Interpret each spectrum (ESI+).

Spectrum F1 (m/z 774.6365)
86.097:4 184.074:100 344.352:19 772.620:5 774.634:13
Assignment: Level 3: PC O-36:1 | C44H88NO7P | [M+H]+. Observed at 18.2 min.
Peaks:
- 184.074 C5H15NO4P+
- 344.352 C21H46NO2+
- 774.634 C44H89NO7P+ precursor

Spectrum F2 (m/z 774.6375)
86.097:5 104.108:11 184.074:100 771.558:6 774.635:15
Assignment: Lipid PC O-36:1 (C44H88NO7P, [M+H]+); chains and positions are not fixed. Confidence 1.00. Observed at 20.0 min.
Peaks:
- 86.097 C5H12N+
- 104.108 C5H14NO+
- 184.074 C5H15NO4P+
- 774.635 C44H89NO7P+ precursor

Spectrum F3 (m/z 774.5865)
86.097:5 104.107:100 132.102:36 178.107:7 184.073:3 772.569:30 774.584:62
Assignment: Level 3: C46H79NO8 | [M+H]+ | DGCC 36:5 or isomer. Compound class: DGCC betaine lipid. Observed at 21.0 min.
Peaks:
- 104.107 C5H14NO+
- 132.102 C6H14NO2+
- 178.107 C7H16NO4+
- 774.584 C46H80NO8+ precursor

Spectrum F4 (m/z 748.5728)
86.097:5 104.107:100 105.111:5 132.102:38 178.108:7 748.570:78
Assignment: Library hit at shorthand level: DGCC 34:4 | C44H77NO8 | [M+H]+. Class: DGCC betaine lipid. Observed at 21.1 min.
Peaks:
- 104.107 C5H14NO+
- 132.102 C6H14NO2+
- 178.108 C7H16NO4+
- 748.570 C44H78NO8+ precursor

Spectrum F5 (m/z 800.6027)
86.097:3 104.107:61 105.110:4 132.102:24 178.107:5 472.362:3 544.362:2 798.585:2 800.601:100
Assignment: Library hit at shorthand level: DGCC 16:0_22:6 | C48H81NO8 | [M+H]+. Compound class: DGCC betaine lipid. Observed at 21.2 min.
Peaks:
- 104.107 C5H14NO+
- 132.102 C6H14NO2+
- 178.107 C7H16NO4+
- 800.601 C48H82NO8+ precursor

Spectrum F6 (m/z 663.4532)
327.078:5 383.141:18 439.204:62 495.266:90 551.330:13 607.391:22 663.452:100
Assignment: Ion formula C42H64O4P+; adduct and structure open. Likely class: Organic phosphoric acids and derivatives. Confidence 0.99. Observed at 22.6 min.
Peaks:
- 327.078 C18H16O4P+
- 383.141 C22H24O4P+
- 439.204 C26H32O4P+
- 495.266 C30H40O4P+
- 551.330 C34H48O4P+
- 607.391 C38H56O4P+
- 663.452 C42H64O4P+ precursor

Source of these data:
Sample origin: Orbicella faveolata
Mass spectrometer: impact II
Preparation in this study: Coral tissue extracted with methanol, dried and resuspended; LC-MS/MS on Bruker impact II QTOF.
Time: Summer
Setting: ECA
Material: coral tissue extract
Title: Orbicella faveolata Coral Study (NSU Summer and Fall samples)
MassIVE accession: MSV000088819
